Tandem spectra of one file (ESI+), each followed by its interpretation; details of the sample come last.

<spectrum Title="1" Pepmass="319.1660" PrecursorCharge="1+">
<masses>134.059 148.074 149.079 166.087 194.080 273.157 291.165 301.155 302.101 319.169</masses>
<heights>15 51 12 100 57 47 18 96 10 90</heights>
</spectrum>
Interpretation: Likely formula C17H22N2O4 ([M+H]+, ion C17H23N2O4+). Estimated probability 0.92. RT = 3.6 min.
Peak assignments: m/z 134.059 C8H8NO+ (C9H15NO3 lost) | m/z 166.087 C9H12NO2+ (C8H11NO2 lost) | m/z 194.080 C10H12NO3+ (C7H11NO lost) | m/z 273.157 C16H21N2O2+ (CH2O2 lost) | m/z 301.155 C17H21N2O3+ (H2O lost) | m/z 319.169 precursor

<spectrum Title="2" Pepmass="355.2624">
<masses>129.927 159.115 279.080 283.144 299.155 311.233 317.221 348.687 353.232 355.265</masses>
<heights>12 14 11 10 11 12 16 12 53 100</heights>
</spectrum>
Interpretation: Unknown. RT = 4.8 min

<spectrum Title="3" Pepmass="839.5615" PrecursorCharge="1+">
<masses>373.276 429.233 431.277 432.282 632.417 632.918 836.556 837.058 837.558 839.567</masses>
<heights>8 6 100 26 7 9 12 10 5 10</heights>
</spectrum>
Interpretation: Composition C48H80NaO10+; not identified further. Class: Steroids and steroid derivatives. Estimated probability 1.00. RT = 5.1 min

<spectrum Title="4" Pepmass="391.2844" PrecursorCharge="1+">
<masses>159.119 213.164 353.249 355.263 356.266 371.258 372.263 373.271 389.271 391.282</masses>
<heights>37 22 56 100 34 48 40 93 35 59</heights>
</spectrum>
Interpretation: Composition C24H39O4+; not identified further. Estimated probability 1.00. RT = 5.2 min.
Peak assignments: m/z 159.119 C12H15+ | m/z 213.164 C16H21+ (C8H18O4 lost) | m/z 355.263 C24H35O2+ (2 H2O lost) | m/z 373.271 C24H37O3+ (H2O lost) | m/z 391.282 precursor

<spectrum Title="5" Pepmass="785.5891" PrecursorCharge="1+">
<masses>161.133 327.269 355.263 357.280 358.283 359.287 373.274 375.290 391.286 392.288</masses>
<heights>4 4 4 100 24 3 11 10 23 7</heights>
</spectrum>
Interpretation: Composition C48H81O8+; not identified further. Estimated probability 1.00. RT = 5.8 min.
Peak assignments: m/z 161.133 C12H17+ | m/z 327.269 C23H35O+ | m/z 357.280 C24H37O2+ | m/z 373.274 C24H37O3+ | m/z 375.290 C24H39O3+ | m/z 391.286 C24H39O4+
Structure candidates for C24H40O4 [2M+H]+, most likely first: Deoxycholic acid, CC(CCC(=O)O)C1CCC2C3CCC4CC(O)CCC4(C)C3CC(O)C12C (0.30) | ChenoDeoxyCholic acid, CC(CCC(=O)O)C1CCC2C3C(O)CC4CC(O)CCC4(C)C3CCC12C (0.13) | Hyodeoxycholic acid, CC(CCC(=O)O)C1CCC2C3CC(O)C4CC(O)CCC4(C)C3CCC12C (0.05) | CC(CCC(=O)O)C1CCC2C3CCC4CC(O)CCC4(C)C3C(O)CC12C (0.04) | 1beta,3alpha-Dihydroxy-5beta-cholan-24-oic Acid, CC(CCC(=O)O)C1CCC2C3CCC4CC(O)CC(O)C4(C)C3CCC12C (0.03) | none of these (0.45)

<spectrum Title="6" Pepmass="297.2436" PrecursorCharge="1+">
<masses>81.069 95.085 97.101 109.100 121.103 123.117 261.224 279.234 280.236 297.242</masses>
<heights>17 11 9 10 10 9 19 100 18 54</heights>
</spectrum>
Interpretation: Composition C18H33O3+; not identified further. May be an in-source fragment. Estimated probability 1.00. RT = 6.1 min.
Peak assignments: m/z 81.069 C6H9+ | m/z 95.085 C7H11+ | m/z 97.101 C7H13+ | m/z 109.100 C8H13+ (C10H20O3 lost) | m/z 121.103 C9H13+ (C9H20O3 lost) | m/z 123.117 C9H15+ (C9H18O3 lost) | m/z 261.224 C18H29O+ (2 H2O lost) | m/z 279.234 C18H31O2+ (H2O lost) | m/z 297.242 precursor

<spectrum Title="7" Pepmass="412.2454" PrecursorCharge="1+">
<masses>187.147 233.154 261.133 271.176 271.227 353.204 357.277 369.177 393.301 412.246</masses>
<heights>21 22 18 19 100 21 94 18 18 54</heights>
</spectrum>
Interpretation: Fragments are those of a lysophosphatidylethanolamine. Mass fits LPE 13:0, C18H38NO7P, as [M+H]+. RT = 6.2 min.
Peak assignments: m/z 187.147 C14H19+ | m/z 233.154 C15H21O2+ (C3H18NO5P lost) | m/z 271.227 C16H31O3+ (C2H8NO4P lost) | m/z 412.246 precursor

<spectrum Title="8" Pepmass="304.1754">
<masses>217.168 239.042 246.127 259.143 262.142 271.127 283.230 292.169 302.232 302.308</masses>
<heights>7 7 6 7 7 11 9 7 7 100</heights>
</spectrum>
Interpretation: Not annotated. RT = 6.6 min

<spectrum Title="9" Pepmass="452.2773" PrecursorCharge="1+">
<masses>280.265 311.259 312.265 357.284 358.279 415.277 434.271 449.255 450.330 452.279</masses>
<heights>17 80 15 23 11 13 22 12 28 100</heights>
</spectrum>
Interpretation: Lipid: LPE 16:1 (C21H42NO7P, [M+H]+). Double-bond position and branching are not determined. RT = 6.8 min.
Peak assignments: m/z 280.265 C18H34NO+ (C3H9O6P lost) | m/z 311.259 C19H35O3+ (C2H8NO4P lost) | m/z 434.271 C21H41NO6P+ (H2O lost) | m/z 452.279 precursor

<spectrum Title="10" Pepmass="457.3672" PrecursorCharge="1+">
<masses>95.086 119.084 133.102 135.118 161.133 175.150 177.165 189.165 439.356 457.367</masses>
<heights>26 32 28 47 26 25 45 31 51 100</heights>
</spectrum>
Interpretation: Likely formula C30H48O3 ([M+H]+, ion C30H49O3+). Estimated probability 0.84. RT = 7.2 min.
Peak assignments: m/z 95.086 C7H11+ | m/z 119.084 C9H11+ | m/z 133.102 C10H13+ | m/z 135.118 C10H15+ | m/z 161.133 C12H17+ | m/z 175.150 C13H19+ | m/z 177.165 C13H21+ | m/z 189.165 C14H21+ | m/z 439.356 C30H47O2+ (H2O lost) | m/z 457.367 precursor

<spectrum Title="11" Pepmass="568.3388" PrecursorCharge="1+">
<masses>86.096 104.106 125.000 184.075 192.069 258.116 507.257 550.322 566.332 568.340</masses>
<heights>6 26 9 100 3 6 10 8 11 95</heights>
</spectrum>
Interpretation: LPC 22:6, C30H50NO7P, [M+H]+; lysophosphatidylcholine by its class-specific fragments. RT = 7.2 min.
Peak assignments: m/z 86.096 C5H12N+ | m/z 104.106 C5H14NO+ | m/z 125.000 C2H6O4P+ | m/z 568.340 precursor

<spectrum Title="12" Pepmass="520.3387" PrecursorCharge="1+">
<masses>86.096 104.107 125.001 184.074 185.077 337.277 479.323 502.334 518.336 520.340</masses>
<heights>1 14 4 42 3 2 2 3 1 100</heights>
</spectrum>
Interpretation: Level 3: LPC 18:2 | C26H50NO7P | [M+H]+. Double-bond position and branching are not determined. RT = 7.3 min.
Peak assignments: m/z 104.107 C5H14NO+ | m/z 125.001 C2H6O4P+ | m/z 502.334 C26H49NO6P+ (H2O lost)

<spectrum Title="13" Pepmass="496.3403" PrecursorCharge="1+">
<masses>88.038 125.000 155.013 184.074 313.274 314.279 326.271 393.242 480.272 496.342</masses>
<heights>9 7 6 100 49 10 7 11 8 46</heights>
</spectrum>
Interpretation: Composition C24H51NO7P+; not identified further. Estimated probability 1.00. RT = 7.4 min.
Peak assignments: m/z 88.038 C3H6NO2+ | m/z 125.000 C2H6O4P+ | m/z 184.074 C5H15NO4P+ | m/z 313.274 C19H37O3+ (C5H14NO4P lost) | m/z 326.271 C19H36NO3+ (C5H15O4P lost) | m/z 393.242 C19H38O6P+ (C5H13NO lost) | m/z 496.342 precursor

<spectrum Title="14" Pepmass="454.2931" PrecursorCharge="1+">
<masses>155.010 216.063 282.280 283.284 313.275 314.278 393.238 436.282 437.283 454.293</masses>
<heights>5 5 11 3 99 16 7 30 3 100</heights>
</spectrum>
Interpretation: [M+H]+ of LPE 16:0, C21H44NO7P (rule-based lipid annotation). The spectrum gives chain length, not branching or attachment site. RT = 7.4 min.
Peak assignments: m/z 155.010 C3H8O5P+ | m/z 216.063 C5H15NO6P+ | m/z 282.280 C18H36NO+ (C3H9O6P lost) | m/z 313.275 C19H37O3+ (C2H8NO4P lost) | m/z 393.238 C19H38O6P+ (C2H7NO lost) | m/z 436.282 C21H43NO6P+ (H2O lost) | m/z 454.293 precursor

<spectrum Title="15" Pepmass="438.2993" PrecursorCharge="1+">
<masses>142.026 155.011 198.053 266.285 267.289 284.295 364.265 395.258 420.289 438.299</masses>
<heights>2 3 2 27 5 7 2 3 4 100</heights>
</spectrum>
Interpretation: Likely formula C21H44NO6P ([M+H]+, ion C21H45NO6P+). Class: Glycerophospholipids. Estimated probability 0.96. RT = 7.7 min.
Peak assignments: m/z 142.026 C2H9NO4P+ | m/z 155.011 C3H8O5P+ | m/z 266.285 C18H36N+ (C3H9O6P lost) | m/z 284.295 C18H38NO+ (C3H7O5P lost) | m/z 364.265 C18H39NO4P+ (C3H6O2 lost) | m/z 395.258 C19H40O6P+ (C2H5N lost) | m/z 420.289 C21H43NO5P+ (H2O lost) | m/z 438.299 precursor

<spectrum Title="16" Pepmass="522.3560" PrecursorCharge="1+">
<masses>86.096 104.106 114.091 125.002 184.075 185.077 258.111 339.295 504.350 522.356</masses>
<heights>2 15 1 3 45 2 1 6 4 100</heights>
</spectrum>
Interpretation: LPC 18:1, C26H52NO7P, [M+H]+; lysophosphatidylcholine by its class-specific fragments. The chain is known only by its carbons and double bonds. RT = 7.8 min.
Peak assignments: m/z 86.096 C5H12N+ | m/z 104.106 C5H14NO+ | m/z 125.002 C2H6O4P+ | m/z 504.350 C26H51NO6P+ (H2O lost) | m/z 522.356 precursor

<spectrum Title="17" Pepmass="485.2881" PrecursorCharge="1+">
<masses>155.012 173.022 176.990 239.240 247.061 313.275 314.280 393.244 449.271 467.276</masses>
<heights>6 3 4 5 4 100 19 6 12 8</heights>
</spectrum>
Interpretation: C22H45O9P, [M+H]+: LPG 16:0 or an isomer (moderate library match). Branching and the place of the chain on the backbone are not determined. RT = 7.9 min.
Peak assignments: m/z 239.240 C16H31O+ | m/z 313.275 C19H37O3+ (C3H9O6P lost) | m/z 393.244 C19H38O6P+ (C3H8O3 lost) | m/z 449.271 C22H42O7P+ (2 H2O lost)

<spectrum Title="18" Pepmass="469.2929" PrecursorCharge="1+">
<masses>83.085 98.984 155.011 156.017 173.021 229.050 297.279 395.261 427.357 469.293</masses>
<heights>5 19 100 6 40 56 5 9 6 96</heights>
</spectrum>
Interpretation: Lipid LPG O-16:1 (C22H45O8P, [M+H]+); chains and positions are not fixed. Estimated probability 0.91. RT = 8.1 min.
Peak assignments: m/z 83.085 C6H11+ | m/z 98.984 H4O4P+ | m/z 173.021 C3H10O6P+ | m/z 297.279 C19H37O2+ (C3H9O6P lost) | m/z 469.293 precursor

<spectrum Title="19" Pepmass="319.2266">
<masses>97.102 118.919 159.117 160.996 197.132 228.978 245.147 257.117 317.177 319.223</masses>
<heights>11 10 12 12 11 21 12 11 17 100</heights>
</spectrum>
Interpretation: Not annotated. RT = 8.1 min

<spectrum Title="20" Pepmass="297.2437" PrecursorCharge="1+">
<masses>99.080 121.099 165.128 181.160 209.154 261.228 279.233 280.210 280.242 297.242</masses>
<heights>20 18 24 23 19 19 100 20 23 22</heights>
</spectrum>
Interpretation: Composition C18H33O3+; not identified further. Estimated probability 0.97. RT = 8.2 min.
Peak assignments: m/z 99.080 C6H11O+ (C12H22O2 lost) | m/z 165.128 C11H17O+ (C7H16O2 lost) | m/z 181.160 C12H21O+ (C6H12O2 lost) | m/z 209.154 C13H21O2+ (C5H12O lost) | m/z 279.233 C18H31O2+ (H2O lost) | m/z 297.242 precursor

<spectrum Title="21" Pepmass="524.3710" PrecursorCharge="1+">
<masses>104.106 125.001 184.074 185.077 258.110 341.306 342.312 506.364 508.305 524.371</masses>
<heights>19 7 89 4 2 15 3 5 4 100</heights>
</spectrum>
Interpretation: LPC 18:0, C26H54NO7P, [M+H]+; lysophosphatidylcholine by its class-specific fragments. RT = 8.4 min.
Peak assignments: m/z 104.106 C5H14NO+ | m/z 125.001 C2H6O4P+ | m/z 341.306 C21H41O3+ (C5H14NO4P lost) | m/z 506.364 C26H53NO6P+ (H2O lost) | m/z 524.371 precursor

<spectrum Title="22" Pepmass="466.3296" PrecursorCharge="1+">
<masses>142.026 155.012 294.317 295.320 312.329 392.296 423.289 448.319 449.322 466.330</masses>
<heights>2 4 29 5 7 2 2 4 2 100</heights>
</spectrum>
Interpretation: Likely formula C23H48NO6P ([M+H]+, ion C23H49NO6P+). Class: Glycerophospholipids. Estimated probability 0.96. RT = 8.6 min.
Peak assignments: m/z 142.026 C2H9NO4P+ | m/z 294.317 C20H40N+ (C3H9O6P lost) | m/z 312.329 C20H42NO+ (C3H7O5P lost) | m/z 392.296 C20H43NO4P+ (C3H6O2 lost) | m/z 423.289 C21H44O6P+ (C2H5N lost) | m/z 448.319 C23H47NO5P+ (H2O lost) | m/z 466.330 precursor
Structure candidates for C23H48NO6P [M+H]+, most likely first: CCCCCCCCC=CCCCCCCCCNCCOP(=O)(O)OCC(O)CO (in silico) (0.09) | none of these (0.91)

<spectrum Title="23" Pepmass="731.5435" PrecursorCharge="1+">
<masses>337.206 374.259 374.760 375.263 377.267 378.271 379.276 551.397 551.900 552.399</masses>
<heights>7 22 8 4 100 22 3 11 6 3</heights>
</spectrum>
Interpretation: Composition C42H76NaO8+; not identified further. Estimated probability 0.99. RT = 9.1 min

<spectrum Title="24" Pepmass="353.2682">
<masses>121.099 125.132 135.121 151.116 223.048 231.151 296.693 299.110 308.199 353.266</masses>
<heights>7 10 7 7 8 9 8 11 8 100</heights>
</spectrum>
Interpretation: No confident match or formula. RT = 9.5 min

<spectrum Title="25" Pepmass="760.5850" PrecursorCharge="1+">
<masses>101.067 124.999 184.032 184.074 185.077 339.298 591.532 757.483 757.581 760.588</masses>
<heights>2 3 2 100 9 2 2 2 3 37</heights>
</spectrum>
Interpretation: Fragments are those of a phosphatidylcholine. Mass fits PC 34:1, C42H82NO8P, as [M+H]+. Only the total of carbons and double bonds is known. RT = 10.1 min

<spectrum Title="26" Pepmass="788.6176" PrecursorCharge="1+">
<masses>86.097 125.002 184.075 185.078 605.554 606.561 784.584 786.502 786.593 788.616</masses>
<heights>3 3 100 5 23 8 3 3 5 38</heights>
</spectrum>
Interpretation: PC 36:1, C44H86NO8P, [M+H]+; phosphatidylcholine by its class-specific fragments. Sum composition; the individual chains are not resolved. RT = 10.1 min.
Peak assignments: m/z 605.554 C39H73O4+ (C5H14NO4P lost) | m/z 788.616 precursor

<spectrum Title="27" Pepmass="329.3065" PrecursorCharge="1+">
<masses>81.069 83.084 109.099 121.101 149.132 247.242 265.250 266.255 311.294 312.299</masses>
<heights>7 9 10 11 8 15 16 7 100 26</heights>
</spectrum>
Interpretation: Likely formula C20H40O3 ([M+H]+, ion C20H41O3+). Class: Fatty Acyls. Estimated probability 0.95. RT = 10.4 min.
Peak assignments: m/z 81.069 C6H9+ | m/z 121.101 C9H13+ | m/z 149.132 C11H17+ (C9H24O3 lost) | m/z 247.242 C18H31+ (C2H10O3 lost) | m/z 311.294 C20H39O2+ (H2O lost)
Structure candidates for C20H40O3 [M+H]+, most likely first: ethyl 12-hydroxyoctadecanoate, CCCCCCC(O)CCCCCCCCCCC(=O)OCC (0.09) | ethyl 10-hydroxyoctadecanoate, CCCCCCCCC(O)CCCCCCCCC(=O)OCC (0.07) | ethyl 9-hydroxyoctadecanoate, CCCCCCCCCC(O)CCCCCCCC(=O)OCC (0.06) | none of these (0.78)

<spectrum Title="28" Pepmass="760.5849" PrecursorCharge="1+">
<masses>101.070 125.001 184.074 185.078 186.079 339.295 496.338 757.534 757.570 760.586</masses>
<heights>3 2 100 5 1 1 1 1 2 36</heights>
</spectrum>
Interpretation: Lipid: PC 34:1 (C42H82NO8P, [M+H]+). RT = 10.7 min

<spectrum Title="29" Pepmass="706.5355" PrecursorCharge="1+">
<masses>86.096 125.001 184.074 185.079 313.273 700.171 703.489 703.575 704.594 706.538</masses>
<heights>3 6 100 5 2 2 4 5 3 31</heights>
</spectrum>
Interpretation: phosphatidylcholine; PC 30:0; C38H76NO8P; [M+H]+. Sum composition; the individual chains are not resolved. RT = 10.8 min.
Peak assignments: m/z 125.001 C2H6O4P+ | m/z 706.538 precursor

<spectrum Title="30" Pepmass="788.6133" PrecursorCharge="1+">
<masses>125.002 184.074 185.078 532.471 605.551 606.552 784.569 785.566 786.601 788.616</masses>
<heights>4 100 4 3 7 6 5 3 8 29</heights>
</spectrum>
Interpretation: [M+H]+ of PC 36:1, C44H86NO8P (rule-based lipid annotation). RT = 11.3 min.
Peak assignments: m/z 605.551 C39H73O4+ (C5H14NO4P lost) | m/z 788.616 precursor

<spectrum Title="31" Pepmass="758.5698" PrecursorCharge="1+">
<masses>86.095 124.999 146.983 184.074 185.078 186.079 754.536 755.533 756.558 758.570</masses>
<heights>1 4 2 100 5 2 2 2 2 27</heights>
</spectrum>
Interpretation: Level 3: PC 34:2 | C42H80NO8P | [M+H]+. RT = 11.5 min.
Peak assignments: m/z 184.074 C5H15NO4P+ | m/z 758.570 precursor

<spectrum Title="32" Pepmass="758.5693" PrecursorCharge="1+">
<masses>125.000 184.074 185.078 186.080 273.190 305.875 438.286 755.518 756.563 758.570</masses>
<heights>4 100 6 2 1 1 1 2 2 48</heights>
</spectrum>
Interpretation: Lipid: PC 34:2 (C42H80NO8P, [M+H]+). RT = 12.1 min

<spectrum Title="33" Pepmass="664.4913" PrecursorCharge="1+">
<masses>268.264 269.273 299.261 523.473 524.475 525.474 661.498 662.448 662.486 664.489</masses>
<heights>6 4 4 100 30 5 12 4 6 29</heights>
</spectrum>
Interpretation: Level 3: PE 30:0 | C35H70NO8P | [M+H]+. Sum composition; the individual chains are not resolved. RT = 12.6 min.
Peak assignments: m/z 268.264 C17H34NO+ | m/z 523.473 C33H63O4+ (C2H8NO4P lost)

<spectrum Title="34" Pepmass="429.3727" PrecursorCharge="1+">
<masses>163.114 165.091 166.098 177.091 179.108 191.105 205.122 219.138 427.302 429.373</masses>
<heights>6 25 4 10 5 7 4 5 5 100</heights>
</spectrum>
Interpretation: Composition C29H49O2+; not identified further. Estimated probability 0.90. RT = 12.7 min.
Peak assignments: m/z 165.091 C10H13O2+ | m/z 177.091 C11H13O2+ | m/z 179.108 C11H15O2+ | m/z 205.122 C13H17O2+ | m/z 219.138 C14H19O2+ | m/z 429.373 precursor

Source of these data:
Organism: Mus musculus
Mass spectrometer: maXis
Preparation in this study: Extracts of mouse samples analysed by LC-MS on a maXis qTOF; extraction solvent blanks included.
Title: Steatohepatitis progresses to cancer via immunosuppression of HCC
